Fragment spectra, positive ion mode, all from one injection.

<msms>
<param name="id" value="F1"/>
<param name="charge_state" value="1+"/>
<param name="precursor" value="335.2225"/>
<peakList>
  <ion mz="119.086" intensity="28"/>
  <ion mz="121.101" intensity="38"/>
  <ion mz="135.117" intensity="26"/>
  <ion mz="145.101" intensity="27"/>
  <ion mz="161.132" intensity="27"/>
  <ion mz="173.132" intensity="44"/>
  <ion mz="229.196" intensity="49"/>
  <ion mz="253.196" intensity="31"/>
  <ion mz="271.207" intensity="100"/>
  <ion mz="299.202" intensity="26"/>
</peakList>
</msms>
Ion formula C20H31O4+; adduct and structure open. tR 3.9 min.
Peak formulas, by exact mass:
119.086 C9H11+
121.101 C9H13+
135.117 C10H15+
145.101 C11H13+
161.132 C12H17+
229.196 C17H25+
253.196 C19H25+ loss of CH6O4
271.207 C19H27O+ loss of CH2O2 + H2O
299.202 C20H27O2+ loss of 2 H2O

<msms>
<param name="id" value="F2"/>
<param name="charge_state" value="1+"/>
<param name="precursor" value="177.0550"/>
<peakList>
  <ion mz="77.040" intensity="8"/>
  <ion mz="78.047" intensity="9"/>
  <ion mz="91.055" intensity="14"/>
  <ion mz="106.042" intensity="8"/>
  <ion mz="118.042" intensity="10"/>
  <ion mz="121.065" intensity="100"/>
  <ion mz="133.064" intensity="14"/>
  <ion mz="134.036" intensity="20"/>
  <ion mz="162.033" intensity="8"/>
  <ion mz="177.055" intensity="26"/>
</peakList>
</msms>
Neutral formula C10H8O3 ([M+H]+); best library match herniarin, SMILES COc1ccc2ccc(=O)oc2c1. Compound class: Coumarins and derivatives. tR 3.2 min.
Peak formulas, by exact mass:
91.055 C7H7+ loss of C3H2O3
118.042 C8H6O+•
121.065 C8H9O+ loss of C2O2
133.064 C9H9O+ loss of CO2
134.036 C8H6O2+•
177.055 C10H9O3+ (precursor)

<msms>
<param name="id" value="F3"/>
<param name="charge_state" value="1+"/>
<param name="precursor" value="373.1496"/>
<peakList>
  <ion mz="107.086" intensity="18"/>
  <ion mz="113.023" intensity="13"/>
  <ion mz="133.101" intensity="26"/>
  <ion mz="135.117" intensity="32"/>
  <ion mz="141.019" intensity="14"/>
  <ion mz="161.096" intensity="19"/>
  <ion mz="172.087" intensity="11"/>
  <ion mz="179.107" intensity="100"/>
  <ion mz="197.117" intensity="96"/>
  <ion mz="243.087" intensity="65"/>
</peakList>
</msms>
Likely formula C17H24O9 ([M+H]+, ion C17H25O9+). tR 2.8 min.
Possible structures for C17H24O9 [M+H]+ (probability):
CC1(C)CC(OC2OC(C(=O)O)C(O)C(O)C2O)CC2(C)OC(=O)C=C12 (in silico) (0.16)
none of these (0.84)
Peak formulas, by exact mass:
107.086 C8H11+
113.023 C5H5O3+
133.101 C10H13+
135.117 C10H15+
141.019 C6H5O4+
161.096 C11H13O+
179.107 C11H15O2+
197.117 C11H17O3+
243.087 C11H15O6+

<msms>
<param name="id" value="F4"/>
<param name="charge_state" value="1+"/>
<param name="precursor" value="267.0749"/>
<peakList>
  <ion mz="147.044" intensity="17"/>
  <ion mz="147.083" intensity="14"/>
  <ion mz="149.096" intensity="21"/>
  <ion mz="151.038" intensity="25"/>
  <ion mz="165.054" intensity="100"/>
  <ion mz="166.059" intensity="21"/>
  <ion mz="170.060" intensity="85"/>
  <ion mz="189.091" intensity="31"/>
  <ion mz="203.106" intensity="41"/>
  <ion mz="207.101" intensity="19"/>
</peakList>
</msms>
Likely formula C13H12N2O3 ([M+Na]+, ion C13H12N2NaO3+). tR 3.4 min.
Possible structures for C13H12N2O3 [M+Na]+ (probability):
Indolyl-3-acryloylglycine, O=C(O)CNC(=O)C=Cc1c[nH]c2ccccc12 (0.24)
2-[3-(1H-indol-2-yl)prop-2-enoylamino]acetic acid, O=C(O)CNC(=O)C=Cc1cc2ccccc2[nH]1 (0.18)
none of these (0.58)
Peak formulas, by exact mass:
147.044 C9H7O2+
151.038 C8H7O3+
165.054 C9H9O3+
170.060 C11H8NO+ loss of C2H4NNaO2

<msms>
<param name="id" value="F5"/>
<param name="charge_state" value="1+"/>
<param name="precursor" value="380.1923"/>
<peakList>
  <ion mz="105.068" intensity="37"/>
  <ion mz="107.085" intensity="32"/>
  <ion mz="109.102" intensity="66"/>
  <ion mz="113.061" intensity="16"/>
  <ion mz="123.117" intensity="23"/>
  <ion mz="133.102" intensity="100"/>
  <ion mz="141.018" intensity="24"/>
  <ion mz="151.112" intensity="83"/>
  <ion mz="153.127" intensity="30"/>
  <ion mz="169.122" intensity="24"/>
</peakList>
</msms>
Likely formula C16H26O9 ([M+NH4]+, ion C16H30NO9+). tR 3.5 min.
Peak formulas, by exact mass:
107.085 C8H11+
109.102 C8H13+
113.061 C6H9O2+
123.117 C9H15+
133.102 C10H13+
141.018 C6H5O4+
151.112 C10H15O+
153.127 C10H17O+
169.122 C10H17O2+

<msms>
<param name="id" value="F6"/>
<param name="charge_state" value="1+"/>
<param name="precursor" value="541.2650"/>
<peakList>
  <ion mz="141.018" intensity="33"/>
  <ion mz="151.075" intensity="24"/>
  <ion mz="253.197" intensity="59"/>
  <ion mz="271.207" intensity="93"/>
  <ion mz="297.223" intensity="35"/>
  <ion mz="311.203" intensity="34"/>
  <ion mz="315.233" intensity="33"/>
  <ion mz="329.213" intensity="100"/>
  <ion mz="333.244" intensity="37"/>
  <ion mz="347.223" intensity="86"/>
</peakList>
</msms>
Likely formula C27H40O11 ([M+H]+, ion C27H41O11+). Likely class: Steroids and steroid derivatives. tR 4.1 min.
Possible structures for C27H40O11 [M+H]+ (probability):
CC12CCC(OC3OC(C(=O)O)C(O)C(O)C3O)CC1CCC1C2C(=O)CC2(C)C1CCC2(O)C(=O)CO (0.13)
CC12CCC(O)CC1CCC1C2C(=O)CC2(C)C1CCC2(O)C(=O)COC1OC(C(=O)O)C(O)C(O)C1O (0.10)
Tetrahydroaldosterone-3-glucuronide, CC12CCC(OC3OC(C(=O)O)C(O)C(O)C3O)CC1CCC1C2C2CC3(C(O)O2)C(C(=O)CO)CCC13 (0.07)
none of these (0.70)
Peak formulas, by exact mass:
141.018 C6H5O4+
151.075 C9H11O2+
271.207 C19H27O+
297.223 C21H29O+
315.233 C21H31O2+
329.213 C21H29O3+
333.244 C21H33O3+
347.223 C21H31O4+

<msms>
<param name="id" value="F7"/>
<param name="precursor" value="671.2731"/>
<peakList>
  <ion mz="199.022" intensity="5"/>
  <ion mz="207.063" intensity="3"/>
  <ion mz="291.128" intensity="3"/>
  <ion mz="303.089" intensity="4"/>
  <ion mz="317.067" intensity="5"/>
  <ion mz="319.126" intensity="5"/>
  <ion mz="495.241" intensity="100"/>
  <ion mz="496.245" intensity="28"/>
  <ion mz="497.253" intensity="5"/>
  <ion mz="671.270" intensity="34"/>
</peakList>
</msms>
No annotation. tR 3.1 min.

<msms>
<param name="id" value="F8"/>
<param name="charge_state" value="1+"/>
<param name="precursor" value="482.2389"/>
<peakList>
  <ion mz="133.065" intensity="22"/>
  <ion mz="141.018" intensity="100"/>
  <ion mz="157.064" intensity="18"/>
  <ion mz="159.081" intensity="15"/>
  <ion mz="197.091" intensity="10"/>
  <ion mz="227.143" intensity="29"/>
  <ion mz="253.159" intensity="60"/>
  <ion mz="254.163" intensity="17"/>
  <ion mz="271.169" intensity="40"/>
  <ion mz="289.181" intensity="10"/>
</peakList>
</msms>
16-Glucuronide-estriol, CC12CCC3c4ccc(O)cc4CCC3C1CC(OC1OC(C(=O)O)C(O)C(O)C1O)C2O or a close isomer (C24H32O9, [M+NH4]+). Likely class: Steroids and steroid derivatives. tR 3.6 min.
Possible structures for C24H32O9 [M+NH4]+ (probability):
16-Glucuronide-estriol, CC12CCC3c4ccc(O)cc4CCC3C1CC(OC1OC(C(=O)O)C(O)C(O)C1O)C2O (0.25)
16alpha,17alpha-estriol 17-O-(beta-glucuronate), CC12CCC3c4ccc(O)cc4CCC3C1CC(O)C2OC1OC(C(=O)O)C(O)C(O)C1O (0.22)
estriol 3-glucuronide, CC12CCC3c4ccc(OC5OC(C(=O)O)C(O)C(O)C5O)cc4CCC3C1CC(O)C2O (0.17)
CC12CCC3c4ccc(O)cc4CCC3C1CCC2(O)OC1OC(C(=O)O)C(O)C(O)C1O (0.05)
none of these (0.31)
Peak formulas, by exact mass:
133.065 C9H9O+
141.018 C6H5O4+
157.064 C11H9O+
159.081 C11H11O+
227.143 C16H19O+
253.159 C18H21O+
271.169 C18H23O2+
289.181 C18H25O3+

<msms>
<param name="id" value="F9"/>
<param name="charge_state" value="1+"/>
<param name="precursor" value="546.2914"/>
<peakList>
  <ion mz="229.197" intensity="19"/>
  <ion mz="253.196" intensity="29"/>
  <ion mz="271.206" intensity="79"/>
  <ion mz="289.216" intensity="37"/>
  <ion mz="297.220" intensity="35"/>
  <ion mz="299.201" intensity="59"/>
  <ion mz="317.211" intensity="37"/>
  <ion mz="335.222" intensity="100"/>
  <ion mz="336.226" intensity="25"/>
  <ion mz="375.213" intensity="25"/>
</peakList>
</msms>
Likely formula C26H40O11 ([M+NH4]+, ion C26H44NO11+). tR 3.9 min.
Peak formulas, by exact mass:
253.196 C19H25+
271.206 C19H27O+
289.216 C19H29O2+
297.220 C21H29O+
299.201 C20H27O2+
317.211 C20H29O3+
335.222 C20H31O4+

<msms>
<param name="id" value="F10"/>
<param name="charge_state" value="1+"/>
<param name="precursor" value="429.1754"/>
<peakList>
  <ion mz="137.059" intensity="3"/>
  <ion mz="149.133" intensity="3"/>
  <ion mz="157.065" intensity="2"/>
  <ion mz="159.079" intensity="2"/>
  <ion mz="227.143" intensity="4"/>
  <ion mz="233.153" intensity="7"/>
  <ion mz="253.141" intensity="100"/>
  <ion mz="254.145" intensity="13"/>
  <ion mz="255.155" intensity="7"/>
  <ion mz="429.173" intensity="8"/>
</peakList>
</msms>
Ion formula C18H30NaO10+; adduct and structure open. tR 3.6 min.
Peak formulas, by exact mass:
233.153 C15H21O2+
253.141 C12H22NaO4+
429.173 C18H30NaO10+ (precursor)

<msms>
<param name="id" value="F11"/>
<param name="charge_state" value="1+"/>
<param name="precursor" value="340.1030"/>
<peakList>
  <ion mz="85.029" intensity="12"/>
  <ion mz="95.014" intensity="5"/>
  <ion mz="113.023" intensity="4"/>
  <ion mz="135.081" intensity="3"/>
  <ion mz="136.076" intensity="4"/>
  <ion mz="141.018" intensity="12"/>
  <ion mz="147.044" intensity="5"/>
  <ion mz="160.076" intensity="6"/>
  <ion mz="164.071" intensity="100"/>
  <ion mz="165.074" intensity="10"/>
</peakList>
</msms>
Likely formula C15H17NO8 ([M+H]+, ion C15H18NO8+). Likely class: Organooxygen compounds. tR 2.8 min.
Peak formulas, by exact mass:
85.029 C4H5O2+
95.014 C5H3O2+
136.076 C8H10NO+
141.018 C6H5O4+
147.044 C9H7O2+
160.076 C10H10NO+
164.071 C9H10NO2+

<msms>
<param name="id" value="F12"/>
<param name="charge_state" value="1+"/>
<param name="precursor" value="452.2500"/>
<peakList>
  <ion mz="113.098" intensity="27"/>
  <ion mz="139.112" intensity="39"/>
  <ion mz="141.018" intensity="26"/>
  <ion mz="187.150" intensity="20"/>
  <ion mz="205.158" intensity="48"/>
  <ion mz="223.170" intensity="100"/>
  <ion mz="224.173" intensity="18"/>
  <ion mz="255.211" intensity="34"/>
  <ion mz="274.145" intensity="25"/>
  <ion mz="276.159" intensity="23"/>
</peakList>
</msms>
Likely formula C20H34O10 ([M+NH4]+, ion C20H38NO10+). tR 4.1 min.
Peak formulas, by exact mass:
139.112 C9H15O+
141.018 C6H5O4+
205.158 C14H21O+
223.170 C14H23O2+
255.211 C19H27+

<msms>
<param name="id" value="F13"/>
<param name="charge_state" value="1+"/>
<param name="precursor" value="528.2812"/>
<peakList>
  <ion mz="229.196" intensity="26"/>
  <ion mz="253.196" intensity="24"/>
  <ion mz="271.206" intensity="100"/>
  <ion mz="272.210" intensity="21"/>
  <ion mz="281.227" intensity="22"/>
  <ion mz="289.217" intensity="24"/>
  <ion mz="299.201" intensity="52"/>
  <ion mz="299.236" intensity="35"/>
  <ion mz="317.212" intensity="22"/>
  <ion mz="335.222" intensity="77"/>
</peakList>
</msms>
Likely formula C26H38O10 ([M+NH4]+, ion C26H42NO10+). tR 4.5 min.
Peak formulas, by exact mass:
229.196 C17H25+
253.196 C19H25+
271.206 C19H27O+
281.227 C21H29+
289.217 C19H29O2+
299.201 C20H27O2+
299.236 C21H31O+
317.212 C20H29O3+
335.222 C20H31O4+

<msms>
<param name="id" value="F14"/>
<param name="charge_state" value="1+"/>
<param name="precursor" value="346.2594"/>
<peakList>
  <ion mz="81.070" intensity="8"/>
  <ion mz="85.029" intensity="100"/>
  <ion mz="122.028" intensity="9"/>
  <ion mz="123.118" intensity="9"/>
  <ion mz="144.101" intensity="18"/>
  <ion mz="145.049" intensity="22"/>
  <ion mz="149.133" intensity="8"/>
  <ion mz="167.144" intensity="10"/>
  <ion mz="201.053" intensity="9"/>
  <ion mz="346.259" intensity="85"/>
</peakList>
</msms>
Level 3: CAR 11:0;O | C18H35NO5 | [M+H]+. tR 4.4 min.
Peak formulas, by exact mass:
81.070 C6H9+
85.029 C4H5O2+
123.118 C9H15+
144.101 C7H14NO2+
145.049 C6H9O4+
149.133 C11H17+
346.259 C18H36NO5+ (precursor)

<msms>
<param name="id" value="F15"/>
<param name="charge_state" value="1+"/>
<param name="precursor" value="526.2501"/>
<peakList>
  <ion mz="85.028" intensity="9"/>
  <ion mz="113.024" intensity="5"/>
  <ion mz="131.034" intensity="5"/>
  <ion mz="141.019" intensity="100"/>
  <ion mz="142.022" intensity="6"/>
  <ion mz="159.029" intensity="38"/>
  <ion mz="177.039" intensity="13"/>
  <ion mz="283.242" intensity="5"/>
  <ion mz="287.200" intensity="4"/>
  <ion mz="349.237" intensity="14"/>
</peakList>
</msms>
Likely formula C22H36O13 ([M+NH4]+, ion C22H40NO13+). tR 4.0 min.
Peak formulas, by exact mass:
85.028 C4H5O2+
113.024 C5H5O3+
131.034 C5H7O4+
141.019 C6H5O4+
159.029 C6H7O5+
177.039 C6H9O6+
283.242 C21H31+
287.200 C19H27O2+
349.237 C21H33O4+

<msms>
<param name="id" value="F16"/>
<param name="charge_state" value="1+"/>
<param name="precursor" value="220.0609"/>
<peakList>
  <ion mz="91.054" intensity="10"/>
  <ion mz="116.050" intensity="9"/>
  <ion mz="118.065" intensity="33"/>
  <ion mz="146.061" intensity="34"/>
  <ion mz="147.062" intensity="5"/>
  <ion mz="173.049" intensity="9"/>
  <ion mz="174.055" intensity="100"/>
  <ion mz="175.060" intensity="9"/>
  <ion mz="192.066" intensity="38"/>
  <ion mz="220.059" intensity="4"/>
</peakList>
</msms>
Likely formula C11H9NO4 ([M+H]+, ion C11H10NO4+). tR 2.6 min.
Possible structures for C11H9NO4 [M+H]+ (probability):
4-hydroxy-8-methoxyquinoline-2-carboxylic acid, COc1cccc2c(O)cc(C(=O)O)nc12 (0.40)
2-(8-hydroxy-4-oxo-1H-quinolin-2-yl)acetic acid, O=C(O)Cc1cc(=O)c2cccc(O)c2[nH]1 (0.04)
none of these (0.56)
Peak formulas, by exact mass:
91.054 C7H7+
116.050 C8H6N+
118.065 C8H8N+
146.061 C9H8NO+ loss of C2H2O3
174.055 C10H8NO2+ loss of CH2O2
192.066 C10H10NO3+ loss of CO
220.059 C11H10NO4+ (precursor)

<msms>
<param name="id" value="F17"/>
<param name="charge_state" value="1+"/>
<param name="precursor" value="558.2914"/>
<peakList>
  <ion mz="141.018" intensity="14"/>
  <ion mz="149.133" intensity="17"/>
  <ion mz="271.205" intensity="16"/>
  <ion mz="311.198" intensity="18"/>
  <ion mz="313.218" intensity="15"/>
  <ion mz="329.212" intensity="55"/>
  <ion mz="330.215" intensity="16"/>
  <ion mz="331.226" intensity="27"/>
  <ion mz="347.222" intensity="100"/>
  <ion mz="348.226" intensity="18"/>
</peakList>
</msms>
Likely formula C27H40O11 ([M+NH4]+, ion C27H44NO11+). Likely class: Steroids and steroid derivatives. tR 4.0 min.
Possible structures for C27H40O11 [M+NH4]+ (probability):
CC12CCC(OC3OC(C(=O)O)C(O)C(O)C3O)CC1CCC1C2C(=O)CC2(C)C1CCC2(O)C(=O)CO (0.19)
CC12CCC(O)CC1CCC1C2C(=O)CC2(C)C1CCC2(O)C(=O)COC1OC(C(=O)O)C(O)C(O)C1O (0.19)
Tetrahydroaldosterone-3-glucuronide, CC12CCC(OC3OC(C(=O)O)C(O)C(O)C3O)CC1CCC1C2C2CC3(C(O)O2)C(C(=O)CO)CCC13 (0.03)
none of these (0.59)
Peak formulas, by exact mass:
141.018 C6H5O4+
149.133 C11H17+
271.205 C19H27O+
313.218 C21H29O2+
329.212 C21H29O3+
331.226 C21H31O3+
347.222 C21H31O4+

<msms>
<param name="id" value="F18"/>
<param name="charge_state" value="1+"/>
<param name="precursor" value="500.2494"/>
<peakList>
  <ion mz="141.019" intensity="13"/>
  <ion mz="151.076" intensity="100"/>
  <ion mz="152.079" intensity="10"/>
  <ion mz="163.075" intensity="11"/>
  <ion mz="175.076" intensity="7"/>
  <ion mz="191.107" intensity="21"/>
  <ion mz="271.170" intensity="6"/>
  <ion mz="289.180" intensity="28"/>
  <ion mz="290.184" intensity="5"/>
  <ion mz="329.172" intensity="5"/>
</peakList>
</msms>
Likely formula C24H34O10 ([M+NH4]+, ion C24H38NO10+). tR 4.5 min.
Peak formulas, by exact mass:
141.019 C6H5O4+
151.076 C9H11O2+
163.075 C10H11O2+
175.076 C11H11O2+
191.107 C12H15O2+
271.170 C18H23O2+
289.180 C18H25O3+

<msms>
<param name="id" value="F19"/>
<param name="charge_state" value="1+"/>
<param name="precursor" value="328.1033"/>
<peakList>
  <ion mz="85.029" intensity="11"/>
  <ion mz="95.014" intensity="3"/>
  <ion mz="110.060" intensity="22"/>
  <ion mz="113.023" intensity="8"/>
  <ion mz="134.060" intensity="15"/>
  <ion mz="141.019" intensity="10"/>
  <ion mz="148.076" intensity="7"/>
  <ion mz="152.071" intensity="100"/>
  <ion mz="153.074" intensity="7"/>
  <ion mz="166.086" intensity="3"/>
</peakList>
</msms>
Tentative: Acetaminophen glucuronide (C14H17NO8, [M+H]+), CC(=O)Nc1ccc(OC2OC(C(=O)O)C(O)C(O)C2O)cc1, or a close isomer. Compound class: Organic oxygen compounds > Organooxygen compounds. tR 2.6 min.
Peak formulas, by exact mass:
85.029 C4H5O2+
95.014 C5H3O2+
110.060 C6H8NO+
113.023 C5H5O3+
141.019 C6H5O4+
152.071 C8H10NO2+

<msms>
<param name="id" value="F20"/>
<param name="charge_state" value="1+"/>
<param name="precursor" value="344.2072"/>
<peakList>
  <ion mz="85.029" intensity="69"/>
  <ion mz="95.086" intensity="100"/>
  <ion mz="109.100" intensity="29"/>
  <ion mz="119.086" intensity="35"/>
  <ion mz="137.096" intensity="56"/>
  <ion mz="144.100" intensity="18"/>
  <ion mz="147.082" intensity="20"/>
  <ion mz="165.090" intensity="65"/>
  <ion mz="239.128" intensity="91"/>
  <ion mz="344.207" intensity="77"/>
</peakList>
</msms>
Ion formula C17H30NO6+; adduct and structure open. Likely class: Fatty Acyls. tR 3.3 min.
Peak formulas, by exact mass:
85.029 C4H5O2+
95.086 C7H11+
109.100 C8H13+
119.086 C9H11+
137.096 C9H13O+
165.090 C10H13O2+
239.128 C13H19O4+
344.207 C17H30NO6+ (precursor)

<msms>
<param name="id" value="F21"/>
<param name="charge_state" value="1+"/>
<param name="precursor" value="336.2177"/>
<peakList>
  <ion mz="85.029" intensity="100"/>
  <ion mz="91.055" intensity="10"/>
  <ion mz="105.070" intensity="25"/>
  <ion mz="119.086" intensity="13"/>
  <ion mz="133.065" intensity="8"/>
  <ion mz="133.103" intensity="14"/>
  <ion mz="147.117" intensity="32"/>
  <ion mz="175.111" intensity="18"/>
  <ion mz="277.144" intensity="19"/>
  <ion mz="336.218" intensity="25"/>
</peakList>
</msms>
Ion formula C19H30NO4+; adduct and structure open. Likely class: Fatty Acyls. tR 4.3 min.
Peak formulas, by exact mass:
85.029 C4H5O2+
91.055 C7H7+
105.070 C8H9+
119.086 C9H11+
133.065 C9H9O+
147.117 C11H15+
175.111 C12H15O+
277.144 C16H21O4+ loss of C3H9N
336.218 C19H30NO4+ (precursor)

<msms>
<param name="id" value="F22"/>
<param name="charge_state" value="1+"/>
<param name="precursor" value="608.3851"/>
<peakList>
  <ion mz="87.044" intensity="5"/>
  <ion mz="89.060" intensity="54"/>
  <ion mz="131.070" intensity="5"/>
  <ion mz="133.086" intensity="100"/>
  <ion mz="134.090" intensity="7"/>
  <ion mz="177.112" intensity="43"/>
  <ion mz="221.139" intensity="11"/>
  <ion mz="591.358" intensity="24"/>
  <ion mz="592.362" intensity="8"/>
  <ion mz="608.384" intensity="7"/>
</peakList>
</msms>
[M+NH4]+, C26H54O14, C(COCCOCCO)OCCOCCOCCOCCOCCOCCOCCOCCOCCOCCO, HO-PEG13-OH [level 2]. tR 3.4 min.
Peak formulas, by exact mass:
87.044 C4H7O2+
89.060 C4H9O2+ from *CCOCCO
133.086 C6H13O3+ from *CCOCCOCCO
177.112 C8H17O4+ from *CCOCCOCCOCCO
221.139 C10H21O5+ from *CCOCCOCCOCCOCCO
608.384 C26H58NO14+ (precursor)

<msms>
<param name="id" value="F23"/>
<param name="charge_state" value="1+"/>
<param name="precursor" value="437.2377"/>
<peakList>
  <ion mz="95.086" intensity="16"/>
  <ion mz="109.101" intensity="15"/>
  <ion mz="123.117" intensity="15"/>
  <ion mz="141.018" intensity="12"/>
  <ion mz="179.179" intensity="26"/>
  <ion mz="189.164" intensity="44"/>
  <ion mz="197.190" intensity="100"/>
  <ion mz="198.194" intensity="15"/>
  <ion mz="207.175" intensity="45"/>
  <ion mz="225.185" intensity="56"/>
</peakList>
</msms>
Likely formula C20H36O10 ([M+H]+, ion C20H37O10+). Likely class: Fatty Acyls. tR 4.5 min.
Peak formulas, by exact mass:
95.086 C7H11+
109.101 C8H13+
123.117 C9H15+
141.018 C6H5O4+
179.179 C13H23+
189.164 C14H21+
197.190 C13H25O+
207.175 C14H23O+
225.185 C14H25O2+

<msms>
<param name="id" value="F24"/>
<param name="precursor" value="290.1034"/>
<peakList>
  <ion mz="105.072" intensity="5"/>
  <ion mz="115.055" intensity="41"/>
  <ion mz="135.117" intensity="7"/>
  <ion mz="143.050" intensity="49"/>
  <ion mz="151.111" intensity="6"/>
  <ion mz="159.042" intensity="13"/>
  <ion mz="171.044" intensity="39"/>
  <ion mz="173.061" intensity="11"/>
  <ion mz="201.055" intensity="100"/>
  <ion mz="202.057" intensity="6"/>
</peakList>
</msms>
No confident match or formula. tR 4.2 min.

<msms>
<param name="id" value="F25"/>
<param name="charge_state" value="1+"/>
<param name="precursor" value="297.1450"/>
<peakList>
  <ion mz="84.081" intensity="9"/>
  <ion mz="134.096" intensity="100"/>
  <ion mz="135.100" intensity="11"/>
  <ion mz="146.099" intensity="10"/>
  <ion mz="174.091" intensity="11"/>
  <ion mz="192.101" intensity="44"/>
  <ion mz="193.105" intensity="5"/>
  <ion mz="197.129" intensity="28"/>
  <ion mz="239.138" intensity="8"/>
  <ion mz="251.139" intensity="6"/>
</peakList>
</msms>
Likely formula C14H20N2O5 ([M+H]+, ion C14H21N2O5+). Likely class: Carboxylic acids and derivatives. tR 3.1 min.
Possible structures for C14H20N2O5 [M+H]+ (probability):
CC(=O)NC(CCCCn1cccc1C(=O)CO)C(=O)O (in silico) (0.11)
CC(=O)NC(CCCCn1c(C=O)ccc1CO)C(=O)O (in silico) (0.03)
none of these (0.86)
Peak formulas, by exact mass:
84.081 C5H10N+
134.096 C9H12N+
174.091 C11H12NO+
192.101 C11H14NO2+
197.129 C10H17N2O2+
251.139 C13H19N2O3+ loss of CH2O2

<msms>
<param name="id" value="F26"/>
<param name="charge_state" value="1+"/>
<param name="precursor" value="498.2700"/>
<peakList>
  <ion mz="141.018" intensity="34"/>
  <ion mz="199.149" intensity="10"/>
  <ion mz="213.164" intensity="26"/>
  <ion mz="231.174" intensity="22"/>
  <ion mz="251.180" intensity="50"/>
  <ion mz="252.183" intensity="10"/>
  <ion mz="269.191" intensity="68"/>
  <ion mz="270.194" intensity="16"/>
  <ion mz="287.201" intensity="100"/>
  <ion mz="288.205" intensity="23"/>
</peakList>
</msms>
Likely formula C25H36O9 ([M+NH4]+, ion C25H40NO9+). Likely class: Steroids and steroid derivatives. tR 4.3 min.
Possible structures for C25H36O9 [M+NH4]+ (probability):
11-Oxo-androsterone glucuronide, CC12CC(=O)C3C(CCC4CC(OC5OC(C(=O)O)C(O)C(O)C5O)CCC43C)C1CCC2=O (0.10)
none of these (0.90)
Peak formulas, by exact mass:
141.018 C6H5O4+
199.149 C15H19+
213.164 C16H21+
231.174 C16H23O+
251.180 C19H23+
269.191 C19H25O+
287.201 C19H27O2+

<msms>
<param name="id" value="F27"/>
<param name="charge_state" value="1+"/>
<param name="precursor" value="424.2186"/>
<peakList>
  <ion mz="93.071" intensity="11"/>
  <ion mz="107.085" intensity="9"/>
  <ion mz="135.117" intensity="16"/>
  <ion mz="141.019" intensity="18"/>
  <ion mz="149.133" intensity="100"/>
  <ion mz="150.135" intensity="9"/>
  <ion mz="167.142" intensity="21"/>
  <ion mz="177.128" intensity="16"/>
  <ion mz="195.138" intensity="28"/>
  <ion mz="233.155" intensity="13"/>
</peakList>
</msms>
Likely formula C18H30O10 ([M+NH4]+, ion C18H34NO10+). tR 3.6 min.
Peak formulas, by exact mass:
93.071 C7H9+
107.085 C8H11+
135.117 C10H15+
141.019 C6H5O4+
149.133 C11H17+
167.142 C11H19O+
177.128 C12H17O+
195.138 C12H19O2+
233.155 C15H21O2+

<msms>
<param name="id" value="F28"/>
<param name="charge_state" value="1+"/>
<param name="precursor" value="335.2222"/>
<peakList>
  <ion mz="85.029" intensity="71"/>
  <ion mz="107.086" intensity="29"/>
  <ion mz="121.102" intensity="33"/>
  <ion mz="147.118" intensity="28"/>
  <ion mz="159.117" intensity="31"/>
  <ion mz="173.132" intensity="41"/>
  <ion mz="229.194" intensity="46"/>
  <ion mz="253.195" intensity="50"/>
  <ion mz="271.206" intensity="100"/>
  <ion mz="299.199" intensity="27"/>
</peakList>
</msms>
Ion formula C20H31O4+; adduct and structure open. tR 4.5 min.
Peak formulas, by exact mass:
85.029 C4H5O2+
107.086 C8H11+
121.102 C9H13+
159.117 C12H15+
173.132 C13H17+
229.194 C17H25+
253.195 C19H25+ loss of CH6O4
271.206 C19H27O+ loss of CH2O2 + H2O

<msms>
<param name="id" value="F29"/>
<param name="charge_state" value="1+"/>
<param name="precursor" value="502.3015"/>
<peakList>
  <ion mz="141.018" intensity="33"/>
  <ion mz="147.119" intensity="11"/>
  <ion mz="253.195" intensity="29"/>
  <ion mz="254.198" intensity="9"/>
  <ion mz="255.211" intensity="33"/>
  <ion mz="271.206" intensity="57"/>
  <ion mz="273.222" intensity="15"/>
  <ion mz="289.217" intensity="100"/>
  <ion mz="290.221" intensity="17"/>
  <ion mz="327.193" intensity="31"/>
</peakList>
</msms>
Ion formula C25H44NO9+; adduct and structure open. tR 4.2 min.
Peak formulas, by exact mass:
141.018 C6H5O4+
253.195 C19H25+
255.211 C19H27+
271.206 C19H27O+
273.222 C19H29O+
289.217 C19H29O2+

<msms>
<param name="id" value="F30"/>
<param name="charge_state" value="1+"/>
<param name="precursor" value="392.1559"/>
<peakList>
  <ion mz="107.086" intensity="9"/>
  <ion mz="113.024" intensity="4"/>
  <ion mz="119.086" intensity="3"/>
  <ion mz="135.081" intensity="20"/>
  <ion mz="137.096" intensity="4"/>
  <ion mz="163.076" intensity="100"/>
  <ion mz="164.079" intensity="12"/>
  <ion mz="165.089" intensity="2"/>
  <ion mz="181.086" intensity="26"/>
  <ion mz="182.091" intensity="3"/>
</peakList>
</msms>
Likely formula C16H22O10 ([M+NH4]+, ion C16H26NO10+). tR 3.2 min.
Possible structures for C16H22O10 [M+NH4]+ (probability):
CC(=CC1C(C(=O)OC2OC(C(=O)O)C(O)C(O)C2O)C1(C)C)C(=O)O (0.13)
none of these (0.87)
Peak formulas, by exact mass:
107.086 C8H11+
135.081 C9H11O+
137.096 C9H13O+
163.076 C10H11O2+
181.086 C10H13O3+

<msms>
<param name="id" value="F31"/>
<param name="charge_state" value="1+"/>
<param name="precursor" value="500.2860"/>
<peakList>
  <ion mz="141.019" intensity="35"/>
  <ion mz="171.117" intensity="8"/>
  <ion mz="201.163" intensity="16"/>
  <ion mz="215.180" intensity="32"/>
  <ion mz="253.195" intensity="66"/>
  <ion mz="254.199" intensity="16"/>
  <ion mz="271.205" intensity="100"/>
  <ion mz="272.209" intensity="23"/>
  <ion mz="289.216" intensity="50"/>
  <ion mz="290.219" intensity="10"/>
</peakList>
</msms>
Likely formula C25H38O9 ([M+NH4]+, ion C25H42NO9+). Likely class: Steroids and steroid derivatives. tR 4.5 min.
Possible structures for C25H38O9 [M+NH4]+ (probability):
11-beta-hydroxyandrosterone-3-glucuronide, CC12CC(O)C3C(CCC4CC(OC5OC(C(=O)O)C(O)C(O)C5O)CCC43C)C1CCC2=O (0.23)
none of these (0.77)
Peak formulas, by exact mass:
141.019 C6H5O4+
171.117 C13H15+
201.163 C15H21+
215.180 C16H23+
253.195 C19H25+
271.205 C19H27O+
289.216 C19H29O2+

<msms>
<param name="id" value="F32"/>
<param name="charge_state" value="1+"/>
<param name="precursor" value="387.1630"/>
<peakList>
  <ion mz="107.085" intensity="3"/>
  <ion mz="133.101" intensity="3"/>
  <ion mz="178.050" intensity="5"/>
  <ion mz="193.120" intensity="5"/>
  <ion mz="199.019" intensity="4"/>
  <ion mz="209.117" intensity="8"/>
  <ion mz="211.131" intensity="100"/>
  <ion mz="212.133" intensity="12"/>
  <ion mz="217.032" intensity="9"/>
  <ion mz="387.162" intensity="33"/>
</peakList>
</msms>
Likely formula C16H28O9 ([M+Na]+, ion C16H28NaO9+). tR 3.3 min.
Peak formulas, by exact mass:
193.120 C10H18NaO2+
209.117 C12H17O3+
211.131 C10H20NaO3+
217.032 C6H10NaO7+
387.162 C16H28NaO9+ (precursor)

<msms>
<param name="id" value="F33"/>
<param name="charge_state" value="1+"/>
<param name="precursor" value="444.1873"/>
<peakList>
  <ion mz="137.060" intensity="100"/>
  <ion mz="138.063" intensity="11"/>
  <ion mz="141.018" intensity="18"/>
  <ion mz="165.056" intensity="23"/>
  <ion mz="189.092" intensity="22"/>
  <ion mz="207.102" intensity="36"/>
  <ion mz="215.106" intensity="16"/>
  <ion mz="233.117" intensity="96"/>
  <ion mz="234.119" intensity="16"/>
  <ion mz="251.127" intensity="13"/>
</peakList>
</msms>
Likely formula C20H26O10 ([M+NH4]+, ion C20H30NO10+). Likely class: Organooxygen compounds. tR 3.5 min.
Possible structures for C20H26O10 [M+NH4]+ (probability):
delta-CEHC glucuronide, Cc1cc(OC2OC(C(=O)O)C(O)C(O)C2O)cc2c1OC(C)(CCC(=O)O)CC2 (0.13)
none of these (0.87)
Peak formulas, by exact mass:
137.060 C8H9O2+
141.018 C6H5O4+
165.056 C9H9O3+
189.092 C12H13O2+
207.102 C12H15O3+
233.117 C14H17O3+
251.127 C14H19O4+

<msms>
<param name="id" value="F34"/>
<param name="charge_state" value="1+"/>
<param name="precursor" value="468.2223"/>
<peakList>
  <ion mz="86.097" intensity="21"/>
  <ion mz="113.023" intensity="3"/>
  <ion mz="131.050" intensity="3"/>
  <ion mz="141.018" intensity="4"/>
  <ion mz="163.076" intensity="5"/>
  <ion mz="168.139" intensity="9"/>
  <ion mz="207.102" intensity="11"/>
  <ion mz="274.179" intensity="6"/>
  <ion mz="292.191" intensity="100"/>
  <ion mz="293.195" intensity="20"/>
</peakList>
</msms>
Likely formula C23H33NO9 ([M+H]+, ion C23H34NO9+). tR 4.0 min.
Possible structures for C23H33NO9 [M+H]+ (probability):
COc1cc(CCCCC(=O)N2CCCCC2)ccc1OC1OC(C(=O)O)C(O)C(O)C1O (in silico) (0.20)
none of these (0.80)
Peak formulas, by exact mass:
86.097 C5H12N+
163.076 C10H11O2+
168.139 C10H18NO+
207.102 C12H15O3+
292.191 C17H26NO3+

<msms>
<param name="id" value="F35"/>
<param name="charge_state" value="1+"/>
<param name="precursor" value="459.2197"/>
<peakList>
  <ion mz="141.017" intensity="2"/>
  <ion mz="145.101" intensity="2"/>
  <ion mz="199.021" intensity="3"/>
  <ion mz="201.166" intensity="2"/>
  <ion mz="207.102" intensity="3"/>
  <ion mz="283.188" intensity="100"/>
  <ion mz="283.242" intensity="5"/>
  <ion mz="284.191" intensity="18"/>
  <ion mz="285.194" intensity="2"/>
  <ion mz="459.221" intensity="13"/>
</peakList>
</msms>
Likely formula C20H36O10 ([M+Na]+, ion C20H36NaO10+). tR 4.5 min.
Peak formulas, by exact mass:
283.188 C14H28NaO4+
459.221 C20H36NaO10+ (precursor)

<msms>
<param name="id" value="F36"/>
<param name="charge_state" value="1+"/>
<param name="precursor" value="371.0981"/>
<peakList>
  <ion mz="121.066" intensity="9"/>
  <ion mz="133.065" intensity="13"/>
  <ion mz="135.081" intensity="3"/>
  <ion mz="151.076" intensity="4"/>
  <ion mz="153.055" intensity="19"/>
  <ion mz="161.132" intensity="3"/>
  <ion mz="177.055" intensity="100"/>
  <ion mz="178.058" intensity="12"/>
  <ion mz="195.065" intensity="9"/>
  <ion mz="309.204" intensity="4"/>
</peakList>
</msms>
Likely formula C16H18O10 ([M+H]+, ion C16H19O10+). tR 3.2 min.
Possible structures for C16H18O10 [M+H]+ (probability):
COc1ccc(C=CC(=O)O)c(OC2OC(C(=O)O)C(O)C(O)C2O)c1 (in silico) (0.20)
none of these (0.80)
Peak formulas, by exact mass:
133.065 C9H9O+
151.076 C9H11O2+
153.055 C8H9O3+
177.055 C10H9O3+
195.065 C10H11O4+

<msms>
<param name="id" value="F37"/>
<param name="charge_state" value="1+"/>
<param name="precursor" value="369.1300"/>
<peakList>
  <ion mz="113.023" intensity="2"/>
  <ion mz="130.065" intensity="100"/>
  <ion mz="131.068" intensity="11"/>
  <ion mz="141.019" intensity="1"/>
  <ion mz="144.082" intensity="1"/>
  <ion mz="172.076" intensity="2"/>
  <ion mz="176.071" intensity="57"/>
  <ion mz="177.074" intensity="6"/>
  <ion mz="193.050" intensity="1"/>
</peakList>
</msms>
Likely formula C16H17NO8 ([M+NH4]+, ion C16H21N2O8+). tR 2.9 min.
Possible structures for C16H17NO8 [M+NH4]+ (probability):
O=C(O)Cc1cn(C2OC(C(=O)O)C(O)C(O)C2O)c2ccccc12 (in silico) (0.13)
Indolylacetylglucuronide, O=C(Cc1c[nH]c2ccccc12)OC1OC(C(=O)O)C(O)C(O)C1O (0.05)
none of these (0.82)
Peak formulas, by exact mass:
130.065 C9H8N+
176.071 C10H10NO2+

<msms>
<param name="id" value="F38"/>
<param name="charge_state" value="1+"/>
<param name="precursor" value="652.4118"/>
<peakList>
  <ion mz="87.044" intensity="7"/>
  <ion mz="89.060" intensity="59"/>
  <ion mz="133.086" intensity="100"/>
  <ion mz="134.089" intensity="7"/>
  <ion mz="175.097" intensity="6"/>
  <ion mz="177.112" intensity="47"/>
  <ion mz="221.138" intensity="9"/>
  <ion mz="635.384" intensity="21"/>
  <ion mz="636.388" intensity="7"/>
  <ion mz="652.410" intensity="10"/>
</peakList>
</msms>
Formula C28H58O15, ion [M+NH4]+. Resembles HO-PEG14-OH (OCCOCCOCCOCCOCCOCCOCCOCCOCCOCCOCCOCCOCCOCCO) but not peak for peak; possibly an isomer. tR 3.5 min.
Peak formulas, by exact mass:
87.044 C4H7O2+
89.060 C4H9O2+
133.086 C6H13O3+
175.097 C8H15O4+
177.112 C8H17O4+
221.138 C10H21O5+
652.410 C28H62NO15+ (precursor)

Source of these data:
Sample origin: Homo sapiens
MS platform: maXis
Preparation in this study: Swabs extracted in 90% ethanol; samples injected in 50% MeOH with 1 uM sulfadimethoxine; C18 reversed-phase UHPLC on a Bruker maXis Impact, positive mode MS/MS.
Clinical group: pregnant
Method: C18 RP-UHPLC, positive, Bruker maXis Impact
Treatment: after probiotic supplement
Material: urine
Data set: Seed - Probiotic Supplement During Pregnancy
